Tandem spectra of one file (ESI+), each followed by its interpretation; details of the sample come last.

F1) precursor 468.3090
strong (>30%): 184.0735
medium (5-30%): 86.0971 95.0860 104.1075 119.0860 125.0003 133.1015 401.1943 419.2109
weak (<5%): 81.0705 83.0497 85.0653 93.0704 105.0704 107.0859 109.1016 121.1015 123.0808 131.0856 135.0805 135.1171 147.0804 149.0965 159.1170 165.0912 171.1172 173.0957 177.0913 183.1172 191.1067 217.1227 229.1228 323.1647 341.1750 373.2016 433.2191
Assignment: Fragments are those of a lysophosphatidylcholine. Mass fits LPC 14:0, C22H46NO7P, as [M+H]+. Retention time: 9.6 min.
Peak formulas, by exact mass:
  184.0735: C5H15NO4P+
  165.0912: C10H13O2+
  133.1015: C10H13+
  125.0003: C2H6O4P+
  121.1015: C9H13+
  119.0860: C9H11+
  109.1016: C8H13+
  105.0704: C8H9+
  104.1075: C5H14NO+
  95.0860: C7H11+
  93.0704: C7H9+
  86.0971: C5H12N+
  81.0705: C6H9+

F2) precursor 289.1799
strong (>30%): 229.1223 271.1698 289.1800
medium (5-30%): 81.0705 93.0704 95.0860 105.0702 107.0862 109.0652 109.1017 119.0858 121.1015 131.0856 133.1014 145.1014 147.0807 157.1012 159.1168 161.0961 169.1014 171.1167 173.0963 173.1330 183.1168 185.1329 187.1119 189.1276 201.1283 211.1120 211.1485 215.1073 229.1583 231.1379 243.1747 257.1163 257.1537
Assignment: The ion is C18H25O3+. (p = 1.00). Retention time: 9.8 min.
Peak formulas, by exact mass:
  289.1800: precursor
  271.1698: C18H23O2+ (H2O lost)
  257.1537: C17H21O2+ (CH4O lost)
  243.1747: C17H23O+ (CH2O2 lost)
  231.1379: C15H19O2+ (C3H6O lost)
  229.1223: C15H17O2+ (C3H8O lost)
  215.1073: C14H15O2+ (C4H10O lost)
  211.1485: C16H19+ (C2H6O3 lost)
  211.1120: C15H15O+ (C3H10O2 lost)
  201.1283: C14H17O+ (C4H8O2 lost)
  189.1276: C13H17O+ (C5H8O2 lost)
  187.1119: C13H15O+ (C5H10O2 lost)
  185.1329: C14H17+ (C4H8O3 lost)
  183.1168: C14H15+ (C4H10O3 lost)
  173.1330: C13H17+ (C5H8O3 lost)
  171.1167: C13H15+ (C5H10O3 lost)
  169.1014: C13H13+ (C5H12O3 lost)
  161.0961: C11H13O+ (C7H12O2 lost)
  159.1168: C12H15+ (C6H10O3 lost)
  157.1012: C12H13+ (C6H12O3 lost)
  147.0807: C10H11O+ (C8H14O2 lost)
  133.1014: C10H13+ (C8H12O3 lost)
  131.0856: C10H11+ (C8H14O3 lost)
  121.1015: C9H13+ (C9H12O3 lost)
  119.0858: C9H11+ (C9H14O3 lost)
  109.1017: C8H13+ (C10H12O3 lost)
  109.0652: C7H9O+ (C11H16O2 lost)
  107.0862: C8H11+ (C10H14O3 lost)
  105.0702: C8H9+ (C10H16O3 lost)
  95.0860: C7H11+ (C11H14O3 lost)
  93.0704: C7H9+ (C11H16O3 lost)
  81.0705: C6H9+

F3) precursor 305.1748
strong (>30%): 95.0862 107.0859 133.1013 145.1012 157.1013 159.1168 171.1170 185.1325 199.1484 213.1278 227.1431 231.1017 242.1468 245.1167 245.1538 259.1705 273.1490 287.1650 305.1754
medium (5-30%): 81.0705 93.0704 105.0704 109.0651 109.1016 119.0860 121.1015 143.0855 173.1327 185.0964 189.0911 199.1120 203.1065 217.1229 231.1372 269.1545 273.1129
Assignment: The ion is C18H25O4+. (p = 1.00). Retention time: 9.7 min.
Peak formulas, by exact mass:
  305.1754: precursor
  287.1650: C18H23O3+ (H2O lost)
  273.1490: C17H21O3+ (CH4O lost)
  269.1545: C18H21O2+ (2 H2O lost)
  259.1705: C17H23O2+ (CH2O2 lost)
  245.1538: C16H21O2+ (C2H4O2 lost)
  231.1017: C14H15O3+ (C4H10O lost)
  227.1431: C16H19O+ (C2H6O3 lost)
  217.1229: C14H17O2+ (C4H8O2 lost)
  213.1278: C15H17O+ (C3H8O3 lost)
  203.1065: C13H15O2+ (C5H10O2 lost)
  199.1484: C15H19+ (C3H6O4 lost)
  199.1120: C14H15O+ (C4H10O3 lost)
  189.0911: C12H13O2+ (C6H12O2 lost)
  185.1325: C14H17+ (C4H8O4 lost)
  185.0964: C13H13O+ (C5H12O3 lost)
  173.1327: C13H17+ (C5H8O4 lost)
  171.1170: C13H15+ (C5H10O4 lost)
  159.1168: C12H15+ (C6H10O4 lost)
  157.1013: C12H13+ (C6H12O4 lost)
  143.0855: C11H11+ (C7H14O4 lost)
  133.1013: C10H13+ (C8H12O4 lost)
  121.1015: C9H13+ (C9H12O4 lost)
  119.0860: C9H11+ (C9H14O4 lost)
  109.1016: C8H13+ (C10H12O4 lost)
  109.0651: C7H9O+ (C11H16O3 lost)
  107.0859: C8H11+ (C10H14O4 lost)
  105.0704: C8H9+
  95.0862: C7H11+
  93.0704: C7H9+
  81.0705: C6H9+

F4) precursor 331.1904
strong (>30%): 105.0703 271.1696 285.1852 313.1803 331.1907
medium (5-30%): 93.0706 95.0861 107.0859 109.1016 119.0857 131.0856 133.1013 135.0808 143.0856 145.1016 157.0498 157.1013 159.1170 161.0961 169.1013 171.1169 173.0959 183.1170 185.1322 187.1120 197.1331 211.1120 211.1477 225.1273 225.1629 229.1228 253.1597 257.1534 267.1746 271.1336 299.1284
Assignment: The ion is C20H27O4+. (p = 1.00). Retention time: 9.6 min.
Peak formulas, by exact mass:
  331.1907: precursor
  313.1803: C20H25O3+ (H2O lost)
  285.1852: C19H25O2+ (CH2O2 lost)
  271.1696: C18H23O2+ (C2H4O2 lost)
  271.1336: C17H19O3+ (C3H8O lost)
  267.1746: C19H23O+ (CH2O2 + H2O lost)
  253.1597: C18H21O+ (C2H6O3 lost)
  229.1228: C15H17O2+ (C5H10O2 lost)
  225.1273: C16H17O+ (C4H10O3 lost)
  211.1120: C15H15O+ (C5H12O3 lost)
  197.1331: C15H17+ (C5H10O4 lost)
  187.1120: C13H15O+ (C7H12O3 lost)
  185.1322: C14H17+ (C6H10O4 lost)
  183.1170: C14H15+ (C6H12O4 lost)
  171.1169: C13H15+ (C7H12O4 lost)
  169.1013: C13H13+ (C7H14O4 lost)
  161.0961: C11H13O+ (C9H14O3 lost)
  159.1170: C12H15+ (C8H12O4 lost)
  157.1013: C12H13+ (C8H14O4 lost)
  157.0498: C7H9O4+ (C13H18 lost)
  143.0856: C11H11+ (C9H16O4 lost)
  135.0808: C9H11O+ (C11H16O3 lost)
  133.1013: C10H13+ (C10H14O4 lost)
  131.0856: C10H11+
  119.0857: C9H11+
  109.1016: C8H13+
  107.0859: C8H11+
  105.0703: C8H9+
  95.0861: C7H11+
  93.0706: C7H9+

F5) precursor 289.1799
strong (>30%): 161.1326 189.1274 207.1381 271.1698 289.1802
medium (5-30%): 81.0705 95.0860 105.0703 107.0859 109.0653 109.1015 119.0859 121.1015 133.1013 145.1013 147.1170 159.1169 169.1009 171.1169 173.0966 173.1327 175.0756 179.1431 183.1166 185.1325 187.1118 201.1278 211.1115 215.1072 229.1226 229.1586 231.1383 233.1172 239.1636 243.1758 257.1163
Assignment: The ion is C18H25O3+. (p = 0.99). Retention time: 9.6 min.
Peak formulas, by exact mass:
  289.1802: precursor
  271.1698: C18H23O2+ (H2O lost)
  243.1758: C17H23O+ (CH2O2 lost)
  233.1172: C14H17O3+ (C4H8 lost)
  231.1383: C15H19O2+ (C3H6O lost)
  229.1586: C16H21O+ (C2H4O2 lost)
  229.1226: C15H17O2+ (C3H8O lost)
  215.1072: C14H15O2+ (C4H10O lost)
  211.1115: C15H15O+ (C3H10O2 lost)
  207.1381: C13H19O2+ (C5H6O lost)
  201.1278: C14H17O+ (C4H8O2 lost)
  189.1274: C13H17O+ (C5H8O2 lost)
  187.1118: C13H15O+ (C5H10O2 lost)
  185.1325: C14H17+ (C4H8O3 lost)
  183.1166: C14H15+ (C4H10O3 lost)
  179.1431: C12H19O+ (C6H6O2 lost)
  175.0756: C11H11O2+ (C7H14O lost)
  173.1327: C13H17+ (C5H8O3 lost)
  171.1169: C13H15+ (C5H10O3 lost)
  169.1009: C13H13+ (C5H12O3 lost)
  161.1326: C12H17+ (C6H8O3 lost)
  159.1169: C12H15+ (C6H10O3 lost)
  147.1170: C11H15+ (C7H10O3 lost)
  133.1013: C10H13+ (C8H12O3 lost)
  121.1015: C9H13+ (C9H12O3 lost)
  119.0859: C9H11+ (C9H14O3 lost)
  109.1015: C8H13+ (C10H12O3 lost)
  109.0653: C7H9O+ (C11H16O2 lost)
  107.0859: C8H11+ (C10H14O3 lost)
  105.0703: C8H9+ (C10H16O3 lost)
  95.0860: C7H11+ (C11H14O3 lost)
  81.0705: C6H9+

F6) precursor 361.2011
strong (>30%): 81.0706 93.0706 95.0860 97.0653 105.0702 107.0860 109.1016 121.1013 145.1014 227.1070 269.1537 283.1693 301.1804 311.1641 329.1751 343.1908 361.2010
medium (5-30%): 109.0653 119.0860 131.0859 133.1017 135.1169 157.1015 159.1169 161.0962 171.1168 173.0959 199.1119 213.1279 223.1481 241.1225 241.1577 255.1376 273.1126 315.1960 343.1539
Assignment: The ion is C21H29O5+. (p = 1.00). Retention time: 9.6 min.
Peak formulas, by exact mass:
  361.2010: precursor
  343.1908: C21H27O4+ (H2O lost)
  329.1751: C20H25O4+ (CH4O lost)
  315.1960: C20H27O3+ (CH2O2 lost)
  301.1804: C19H25O3+ (C2H4O2 lost)
  273.1126: C16H17O4+ (C5H12O lost)
  269.1537: C18H21O2+ (C3H8O3 lost)
  241.1225: C16H17O2+ (C5H12O3 lost)
  227.1070: C15H15O2+ (C6H14O3 lost)
  223.1481: C17H19+ (C4H10O5 lost)
  213.1279: C15H17O+ (C6H12O4 lost)
  199.1119: C14H15O+ (C7H14O4 lost)
  171.1168: C13H15+ (C8H14O5 lost)
  161.0962: C11H13O+
  159.1169: C12H15+
  157.1015: C12H13+
  135.1169: C10H15+
  133.1017: C10H13+
  131.0859: C10H11+
  121.1013: C9H13+
  119.0860: C9H11+
  109.1016: C8H13+
  109.0653: C7H9O+
  107.0860: C8H11+
  105.0702: C8H9+
  97.0653: C6H9O+
  95.0860: C7H11+
  93.0706: C7H9+
  81.0706: C6H9+

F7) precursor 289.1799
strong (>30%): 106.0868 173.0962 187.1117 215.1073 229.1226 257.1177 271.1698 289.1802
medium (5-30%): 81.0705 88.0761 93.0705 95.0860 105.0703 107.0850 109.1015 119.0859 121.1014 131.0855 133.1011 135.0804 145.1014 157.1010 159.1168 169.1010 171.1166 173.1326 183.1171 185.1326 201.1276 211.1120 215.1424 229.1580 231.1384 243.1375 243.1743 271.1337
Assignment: The ion is C18H25O3+. (p = 0.99). Retention time: 9.7 min.
Peak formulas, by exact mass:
  289.1802: precursor
  271.1698: C18H23O2+ (H2O lost)
  243.1743: C17H23O+ (CH2O2 lost)
  231.1384: C15H19O2+ (C3H6O lost)
  229.1226: C15H17O2+ (C3H8O lost)
  215.1073: C14H15O2+ (C4H10O lost)
  211.1120: C15H15O+ (C3H10O2 lost)
  201.1276: C14H17O+ (C4H8O2 lost)
  187.1117: C13H15O+ (C5H10O2 lost)
  185.1326: C14H17+ (C4H8O3 lost)
  183.1171: C14H15+ (C4H10O3 lost)
  173.1326: C13H17+ (C5H8O3 lost)
  171.1166: C13H15+ (C5H10O3 lost)
  169.1010: C13H13+ (C5H12O3 lost)
  159.1168: C12H15+ (C6H10O3 lost)
  157.1010: C12H13+ (C6H12O3 lost)
  135.0804: C9H11O+ (C9H14O2 lost)
  133.1011: C10H13+ (C8H12O3 lost)
  131.0855: C10H11+ (C8H14O3 lost)
  121.1014: C9H13+ (C9H12O3 lost)
  119.0859: C9H11+ (C9H14O3 lost)
  109.1015: C8H13+ (C10H12O3 lost)
  107.0850: C8H11+ (C10H14O3 lost)
  105.0703: C8H9+ (C10H16O3 lost)
  95.0860: C7H11+ (C11H14O3 lost)
  93.0705: C7H9+ (C11H16O3 lost)
  81.0705: C6H9+

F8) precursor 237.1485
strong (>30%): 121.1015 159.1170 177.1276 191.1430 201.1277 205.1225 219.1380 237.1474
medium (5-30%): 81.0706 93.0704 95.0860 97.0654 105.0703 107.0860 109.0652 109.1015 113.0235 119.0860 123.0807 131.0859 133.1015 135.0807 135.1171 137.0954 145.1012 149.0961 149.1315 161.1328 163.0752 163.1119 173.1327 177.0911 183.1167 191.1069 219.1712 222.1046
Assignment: Level 3: related to the [M+H]+ ion of parthenolide, C=C1C(=O)OC2C1CCC(C)=CCCC1(C)OC21, with -C (-12.0000 Da). Formula C14H20O3, [M+H]+. The link is tentative. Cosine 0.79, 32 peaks. Retention time: 9.5 min.
Peak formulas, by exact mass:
  237.1474: precursor
  219.1380: C14H19O2+ (H2O lost)
  201.1277: C14H17O+ (2 H2O lost)
  191.1430: C13H19O+ (CH2O2 lost)
  191.1069: C12H15O2+ (C2H6O lost)
  183.1167: C14H15+ (3 H2O lost)
  177.1276: C12H17O+ (C2H4O2 lost)
  177.0911: C11H13O2+ (C3H8O lost)
  173.1327: C13H17+ (CH2O2 + H2O lost)
  163.1119: C11H15O+ (C3H6O2 lost)
  163.0752: C10H11O2+ (C4H10O lost)
  161.1328: C12H17+ (C2H4O3 lost)
  159.1170: C12H15+ (C2H6O3 lost)
  149.0961: C10H13O+ (C4H8O2 lost)
  135.1171: C10H15+ (C4H6O3 lost)
  135.0807: C9H11O+ (C5H10O2 lost)
  133.1015: C10H13+ (C4H8O3 lost)
  131.0859: C10H11+ (C4H10O3 lost)
  123.0807: C8H11O+ (C6H10O2 lost)
  121.1015: C9H13+ (C5H8O3 lost)
  119.0860: C9H11+ (C5H10O3 lost)
  109.1015: C8H13+ (C6H8O3 lost)
  109.0652: C7H9O+ (C7H12O2 lost)
  107.0860: C8H11+ (C6H10O3 lost)
  105.0703: C8H9+ (C6H12O3 lost)
  97.0654: C6H9O+ (C8H12O2 lost)
  95.0860: C7H11+ (C7H10O3 lost)
  93.0704: C7H9+ (C7H12O3 lost)
  81.0706: C6H9+ (C8H12O3 lost)

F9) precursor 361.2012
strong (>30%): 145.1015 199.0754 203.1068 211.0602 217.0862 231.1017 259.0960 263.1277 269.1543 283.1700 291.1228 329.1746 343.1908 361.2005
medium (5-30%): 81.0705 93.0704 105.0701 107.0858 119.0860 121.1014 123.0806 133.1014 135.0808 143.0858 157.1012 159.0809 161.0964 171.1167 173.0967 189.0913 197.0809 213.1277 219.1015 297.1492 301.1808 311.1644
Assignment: The ion is C21H29O5+. (p = 1.00). Retention time: 9.8 min.
Peak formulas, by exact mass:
  361.2005: precursor
  343.1908: C21H27O4+ (H2O lost)
  311.1644: C20H23O3+ (CH6O2 lost)
  301.1808: C19H25O3+ (C2H4O2 lost)
  297.1492: C19H21O3+ (C2H8O2 lost)
  291.1228: C16H19O5+ (C5H10 lost)
  283.1700: C19H23O2+ (C2H6O3 lost)
  269.1543: C18H21O2+ (C3H8O3 lost)
  231.1017: C14H15O3+ (C7H14O2 lost)
  219.1015: C13H15O3+ (C8H14O2 lost)
  217.0862: C13H13O3+ (C8H16O2 lost)
  213.1277: C15H17O+ (C6H12O4 lost)
  211.0602: C10H11O5+ (C11H18 lost)
  203.1068: C13H15O2+ (C8H14O3 lost)
  199.0754: C13H11O2+ (C8H18O3 lost)
  197.0809: C10H13O4+ (C11H16O lost)
  189.0913: C12H13O2+ (C9H16O3 lost)
  171.1167: C13H15+ (C8H14O5 lost)
  161.0964: C11H13O+
  159.0809: C11H11O+
  157.1012: C12H13+
  143.0858: C11H11+
  135.0808: C9H11O+
  133.1014: C10H13+
  123.0806: C8H11O+
  121.1014: C9H13+
  119.0860: C9H11+
  107.0858: C8H11+
  105.0701: C8H9+
  93.0704: C7H9+
  81.0705: C6H9+

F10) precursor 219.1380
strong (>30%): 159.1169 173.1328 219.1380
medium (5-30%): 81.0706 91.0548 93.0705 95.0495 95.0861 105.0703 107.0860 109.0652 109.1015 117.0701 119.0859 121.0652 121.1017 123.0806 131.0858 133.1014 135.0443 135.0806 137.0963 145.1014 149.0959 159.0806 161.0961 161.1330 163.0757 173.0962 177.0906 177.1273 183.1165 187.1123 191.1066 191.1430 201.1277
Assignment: The ion is C14H19O2+. (p = 1.00). Retention time: 9.6 min.
Peak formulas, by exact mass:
  219.1380: precursor
  201.1277: C14H17O+ (H2O lost)
  191.1430: C13H19O+ (CO lost)
  191.1066: C12H15O2+ (C2H4 lost)
  187.1123: C13H15O+ (CH4O lost)
  183.1165: C14H15+ (2 H2O lost)
  177.1273: C12H17O+ (C2H2O lost)
  173.1328: C13H17+ (CH2O2 lost)
  163.0757: C10H11O2+ (C4H8 lost)
  161.1330: C12H17+ (C2H2O2 lost)
  161.0961: C11H13O+ (C3H6O lost)
  159.1169: C12H15+ (C2H4O2 lost)
  159.0806: C11H11O+ (C3H8O lost)
  149.0959: C10H13O+ (C4H6O lost)
  137.0963: C9H13O+ (C5H6O lost)
  135.0806: C9H11O+ (C5H8O lost)
  135.0443: C8H7O2+ (C6H12 lost)
  133.1014: C10H13+ (C4H6O2 lost)
  131.0858: C10H11+ (C4H8O2 lost)
  123.0806: C8H11O+ (C6H8O lost)
  121.1017: C9H13+ (C5H6O2 lost)
  121.0652: C8H9O+ (C6H10O lost)
  119.0859: C9H11+ (C5H8O2 lost)
  117.0701: C9H9+ (C5H10O2 lost)
  109.1015: C8H13+ (C6H6O2 lost)
  109.0652: C7H9O+ (C7H10O lost)
  107.0860: C8H11+ (C6H8O2 lost)
  105.0703: C8H9+ (C6H10O2 lost)
  95.0861: C7H11+ (C7H8O2 lost)
  95.0495: C6H7O+ (C8H12O lost)
  93.0705: C7H9+ (C7H10O2 lost)
  91.0548: C7H7+ (C7H12O2 lost)
  81.0706: C6H9+ (C8H10O2 lost)

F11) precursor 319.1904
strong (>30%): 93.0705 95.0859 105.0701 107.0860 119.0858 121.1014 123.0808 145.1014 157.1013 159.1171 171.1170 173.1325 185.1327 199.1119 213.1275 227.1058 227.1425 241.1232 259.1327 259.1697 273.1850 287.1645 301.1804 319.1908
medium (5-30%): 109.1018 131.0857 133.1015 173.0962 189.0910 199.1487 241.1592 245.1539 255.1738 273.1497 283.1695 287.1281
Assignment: The ion is C19H27O4+. (p = 1.00). Retention time: 9.6 min.
Peak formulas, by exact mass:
  319.1908: precursor
  301.1804: C19H25O3+ (H2O lost)
  287.1645: C18H23O3+ (CH4O lost)
  283.1695: C19H23O2+ (2 H2O lost)
  273.1850: C18H25O2+ (CH2O2 lost)
  273.1497: C17H21O3+ (C2H6O lost)
  259.1697: C17H23O2+ (C2H4O2 lost)
  245.1539: C16H21O2+ (C3H6O2 lost)
  241.1592: C17H21O+ (C2H6O3 lost)
  241.1232: C16H17O2+ (C3H10O2 lost)
  213.1275: C15H17O+ (C4H10O3 lost)
  199.1487: C15H19+ (C4H8O4 lost)
  199.1119: C14H15O+ (C5H12O3 lost)
  189.0910: C12H13O2+ (C7H14O2 lost)
  185.1327: C14H17+ (C5H10O4 lost)
  173.1325: C13H17+ (C6H10O4 lost)
  171.1170: C13H15+ (C6H12O4 lost)
  159.1171: C12H15+ (C7H12O4 lost)
  157.1013: C12H13+ (C7H14O4 lost)
  133.1015: C10H13+ (C9H14O4 lost)
  131.0857: C10H11+ (C9H16O4 lost)
  123.0808: C8H11O+ (C11H16O3 lost)
  121.1014: C9H13+ (C10H14O4 lost)
  119.0858: C9H11+
  109.1018: C8H13+
  107.0860: C8H11+
  105.0701: C8H9+
  95.0859: C7H11+
  93.0705: C7H9+

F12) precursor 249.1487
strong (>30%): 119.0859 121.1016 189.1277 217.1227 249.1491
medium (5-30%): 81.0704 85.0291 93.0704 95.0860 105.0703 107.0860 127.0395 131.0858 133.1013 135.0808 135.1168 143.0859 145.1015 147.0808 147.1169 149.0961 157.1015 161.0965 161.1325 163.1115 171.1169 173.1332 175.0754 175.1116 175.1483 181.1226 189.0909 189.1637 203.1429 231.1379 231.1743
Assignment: The ion is C15H21O3+. (p = 1.00). Retention time: 9.8 min.
Peak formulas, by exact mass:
  249.1491: precursor
  231.1379: C15H19O2+ (H2O lost)
  217.1227: C14H17O2+ (CH4O lost)
  203.1429: C14H19O+ (CH2O2 lost)
  189.1277: C13H17O+ (C2H4O2 lost)
  189.0909: C12H13O2+ (C3H8O lost)
  181.1226: C11H17O2+ (C4H4O lost)
  175.1483: C13H19+ (C2H2O3 lost)
  175.1116: C12H15O+ (C3H6O2 lost)
  175.0754: C11H11O2+ (C4H10O lost)
  173.1332: C13H17+ (C2H4O3 lost)
  171.1169: C13H15+ (C2H6O3 lost)
  163.1115: C11H15O+ (C4H6O2 lost)
  161.1325: C12H17+ (C3H4O3 lost)
  161.0965: C11H13O+ (C4H8O2 lost)
  157.1015: C12H13+ (C3H8O3 lost)
  149.0961: C10H13O+ (C5H8O2 lost)
  147.1169: C11H15+ (C4H6O3 lost)
  147.0808: C10H11O+ (C5H10O2 lost)
  143.0859: C11H11+ (C4H10O3 lost)
  135.1168: C10H15+ (C5H6O3 lost)
  135.0808: C9H11O+ (C6H10O2 lost)
  133.1013: C10H13+ (C5H8O3 lost)
  131.0858: C10H11+ (C5H10O3 lost)
  127.0395: C6H7O3+ (C9H14 lost)
  121.1016: C9H13+ (C6H8O3 lost)
  119.0859: C9H11+ (C6H10O3 lost)
  107.0860: C8H11+ (C7H10O3 lost)
  105.0703: C8H9+ (C7H12O3 lost)
  95.0860: C7H11+ (C8H10O3 lost)
  93.0704: C7H9+ (C8H12O3 lost)
  85.0291: C4H5O2+ (C11H16O lost)
  81.0704: C6H9+ (C9H12O3 lost)

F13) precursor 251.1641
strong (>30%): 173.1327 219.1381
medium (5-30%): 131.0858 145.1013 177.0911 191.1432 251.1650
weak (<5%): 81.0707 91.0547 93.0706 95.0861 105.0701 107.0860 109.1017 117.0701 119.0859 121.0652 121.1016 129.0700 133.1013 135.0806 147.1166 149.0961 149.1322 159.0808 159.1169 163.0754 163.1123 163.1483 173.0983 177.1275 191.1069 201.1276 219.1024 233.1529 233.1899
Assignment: The ion is C15H23O3+. (p = 1.00). Retention time: 9.6 min.
Peak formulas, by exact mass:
  251.1650: precursor
  219.1381: C14H19O2+ (CH4O lost)
  191.1432: C13H19O+ (C2H4O2 lost)
  191.1069: C12H15O2+ (C3H8O lost)
  177.0911: C11H13O2+ (C4H10O lost)
  173.1327: C13H17+ (C2H6O3 lost)
  149.0961: C10H13O+ (C5H10O2 lost)
  131.0858: C10H11+ (C5H12O3 lost)
  119.0859: C9H11+ (C6H12O3 lost)
  107.0860: C8H11+ (C7H12O3 lost)

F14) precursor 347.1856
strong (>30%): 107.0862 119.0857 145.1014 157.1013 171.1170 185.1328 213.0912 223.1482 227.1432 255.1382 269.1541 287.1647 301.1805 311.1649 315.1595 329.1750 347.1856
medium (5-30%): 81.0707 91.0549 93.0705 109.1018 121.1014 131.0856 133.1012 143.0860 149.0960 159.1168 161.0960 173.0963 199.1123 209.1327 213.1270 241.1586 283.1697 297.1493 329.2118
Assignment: The ion is C20H27O5+. (p = 1.00). Retention time: 9.6 min.
Peak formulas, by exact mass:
  347.1856: precursor
  329.1750: C20H25O4+ (H2O lost)
  315.1595: C19H23O4+ (CH4O lost)
  311.1649: C20H23O3+ (2 H2O lost)
  301.1805: C19H25O3+ (CH2O2 lost)
  297.1493: C19H21O3+ (CH6O2 lost)
  287.1647: C18H23O3+ (C2H4O2 lost)
  283.1697: C19H23O2+ (CH2O2 + H2O lost)
  269.1541: C18H21O2+ (C2H6O3 lost)
  255.1382: C17H19O2+ (C3H8O3 lost)
  241.1586: C17H21O+ (C3H6O4 lost)
  227.1432: C16H19O+ (C4H8O4 lost)
  223.1482: C17H19+ (C3H8O5 lost)
  213.0912: C14H13O2+ (C6H14O3 lost)
  209.1327: C16H17+ (C4H10O5 lost)
  199.1123: C14H15O+ (C6H12O4 lost)
  185.1328: C14H17+ (C6H10O5 lost)
  171.1170: C13H15+ (C7H12O5 lost)
  161.0960: C11H13O+ (C9H14O4 lost)
  159.1168: C12H15+ (C8H12O5 lost)
  157.1013: C12H13+ (C8H14O5 lost)
  149.0960: C10H13O+ (C10H14O4 lost)
  143.0860: C11H11+
  133.1012: C10H13+
  131.0856: C10H11+
  121.1014: C9H13+
  119.0857: C9H11+
  109.1018: C8H13+
  107.0862: C8H11+
  93.0705: C7H9+
  91.0549: C7H7+
  81.0707: C6H9+

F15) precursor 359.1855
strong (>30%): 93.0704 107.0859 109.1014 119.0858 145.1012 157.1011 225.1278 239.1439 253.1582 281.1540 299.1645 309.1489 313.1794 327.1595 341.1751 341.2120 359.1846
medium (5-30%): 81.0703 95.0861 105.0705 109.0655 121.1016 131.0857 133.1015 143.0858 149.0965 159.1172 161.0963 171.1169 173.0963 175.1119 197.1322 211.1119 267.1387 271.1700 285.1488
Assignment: The ion is C21H27O5+. (p = 1.00). Retention time: 9.7 min.
Peak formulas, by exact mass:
  359.1846: precursor
  341.1751: C21H25O4+ (H2O lost)
  327.1595: C20H23O4+ (CH4O lost)
  309.1489: C20H21O3+ (CH6O2 lost)
  299.1645: C19H23O3+ (C2H4O2 lost)
  285.1488: C18H21O3+ (C3H6O2 lost)
  281.1540: C19H21O2+ (C2H6O3 lost)
  271.1700: C18H23O2+ (C3H4O3 lost)
  267.1387: C18H19O2+ (C3H8O3 lost)
  239.1439: C17H19O+ (C4H8O4 lost)
  225.1278: C16H17O+ (C5H10O4 lost)
  211.1119: C15H15O+ (C6H12O4 lost)
  175.1119: C12H15O+ (C9H12O4 lost)
  171.1169: C13H15+ (C8H12O5 lost)
  161.0963: C11H13O+ (C10H14O4 lost)
  159.1172: C12H15+
  157.1011: C12H13+
  149.0965: C10H13O+
  143.0858: C11H11+
  133.1015: C10H13+
  131.0857: C10H11+
  121.1016: C9H13+
  119.0858: C9H11+
  109.1014: C8H13+
  109.0655: C7H9O+
  107.0859: C8H11+
  105.0705: C8H9+
  95.0861: C7H11+
  93.0704: C7H9+
  81.0703: C6H9+

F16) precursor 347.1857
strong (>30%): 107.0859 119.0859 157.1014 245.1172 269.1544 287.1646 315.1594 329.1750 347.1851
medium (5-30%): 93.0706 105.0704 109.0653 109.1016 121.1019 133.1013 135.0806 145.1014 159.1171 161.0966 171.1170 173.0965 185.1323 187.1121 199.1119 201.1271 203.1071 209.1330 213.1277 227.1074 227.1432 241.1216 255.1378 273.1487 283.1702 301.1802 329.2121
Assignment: The ion is C20H27O5+. (p = 1.00). Retention time: 9.7 min.
Peak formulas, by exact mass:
  347.1851: precursor
  329.1750: C20H25O4+ (H2O lost)
  315.1594: C19H23O4+ (CH4O lost)
  301.1802: C19H25O3+ (CH2O2 lost)
  287.1646: C18H23O3+ (C2H4O2 lost)
  283.1702: C19H23O2+ (CH2O2 + H2O lost)
  273.1487: C17H21O3+ (C3H6O2 lost)
  269.1544: C18H21O2+ (C2H6O3 lost)
  245.1172: C15H17O3+ (C5H10O2 lost)
  227.1432: C16H19O+ (C4H8O4 lost)
  227.1074: C15H15O2+ (C5H12O3 lost)
  213.1277: C15H17O+ (C5H10O4 lost)
  209.1330: C16H17+ (C4H10O5 lost)
  203.1071: C13H15O2+ (C7H12O3 lost)
  199.1119: C14H15O+ (C6H12O4 lost)
  187.1121: C13H15O+ (C7H12O4 lost)
  185.1323: C14H17+ (C6H10O5 lost)
  171.1170: C13H15+ (C7H12O5 lost)
  161.0966: C11H13O+ (C9H14O4 lost)
  159.1171: C12H15+ (C8H12O5 lost)
  157.1014: C12H13+ (C8H14O5 lost)
  135.0806: C9H11O+
  133.1013: C10H13+
  121.1019: C9H13+
  119.0859: C9H11+
  109.1016: C8H13+
  109.0653: C7H9O+
  107.0859: C8H11+
  105.0704: C8H9+
  93.0706: C7H9+

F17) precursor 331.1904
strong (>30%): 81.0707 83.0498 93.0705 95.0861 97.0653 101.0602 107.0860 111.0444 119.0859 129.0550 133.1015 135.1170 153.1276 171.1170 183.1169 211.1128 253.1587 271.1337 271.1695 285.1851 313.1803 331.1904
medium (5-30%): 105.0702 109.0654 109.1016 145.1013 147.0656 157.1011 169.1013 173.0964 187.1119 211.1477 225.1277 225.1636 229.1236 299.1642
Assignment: The ion is C20H27O4+. (p = 1.00). Retention time: 9.8 min.
Peak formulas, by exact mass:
  331.1904: precursor
  313.1803: C20H25O3+ (H2O lost)
  285.1851: C19H25O2+ (CH2O2 lost)
  271.1695: C18H23O2+ (C2H4O2 lost)
  271.1337: C17H19O3+ (C3H8O lost)
  253.1587: C18H21O+ (C2H6O3 lost)
  229.1236: C15H17O2+ (C5H10O2 lost)
  225.1277: C16H17O+ (C4H10O3 lost)
  211.1128: C15H15O+ (C5H12O3 lost)
  187.1119: C13H15O+ (C7H12O3 lost)
  183.1169: C14H15+ (C6H12O4 lost)
  171.1170: C13H15+ (C7H12O4 lost)
  169.1013: C13H13+ (C7H14O4 lost)
  157.1011: C12H13+ (C8H14O4 lost)
  153.1276: C10H17O+ (C10H10O3 lost)
  147.0656: C6H11O4+ (C14H16 lost)
  135.1170: C10H15+ (C10H12O4 lost)
  133.1015: C10H13+ (C10H14O4 lost)
  129.0550: C6H9O3+
  119.0859: C9H11+
  111.0444: C6H7O2+
  109.1016: C8H13+
  109.0654: C7H9O+
  107.0860: C8H11+
  105.0702: C8H9+
  101.0602: C5H9O2+
  97.0653: C6H9O+
  95.0861: C7H11+
  93.0705: C7H9+
  83.0498: C5H7O+
  81.0707: C6H9+

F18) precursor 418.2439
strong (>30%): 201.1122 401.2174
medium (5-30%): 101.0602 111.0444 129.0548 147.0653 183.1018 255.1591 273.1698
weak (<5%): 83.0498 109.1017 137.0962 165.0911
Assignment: The ion is C20H36NO8+. Likely class: Carboxylic acids and derivatives. (p = 1.00). Retention time: 9.7 min.
Peak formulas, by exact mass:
  401.2174: C20H33O8+ (NH3 lost)
  273.1698: C14H25O5+ (C6H11NO3 lost)
  255.1591: C14H23O4+ (C6H13NO4 lost)
  201.1122: C10H17O4+
  183.1018: C10H15O3+
  147.0653: C6H11O4+
  129.0548: C6H9O3+
  111.0444: C6H7O2+
  101.0602: C5H9O2+
  83.0498: C5H7O+

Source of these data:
Source given for the study: environmental samples
Acquired on: Q Exactive
Preparation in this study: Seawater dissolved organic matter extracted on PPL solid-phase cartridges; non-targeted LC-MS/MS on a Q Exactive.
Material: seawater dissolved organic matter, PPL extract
Extract: PPL solid-phase extraction
Setting: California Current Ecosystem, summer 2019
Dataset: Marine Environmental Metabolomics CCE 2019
Keywords: Metabolomics, Dissolved Organic Matter, DOM, Environmental Metabolomics, California Current Ecosystem
MassIVE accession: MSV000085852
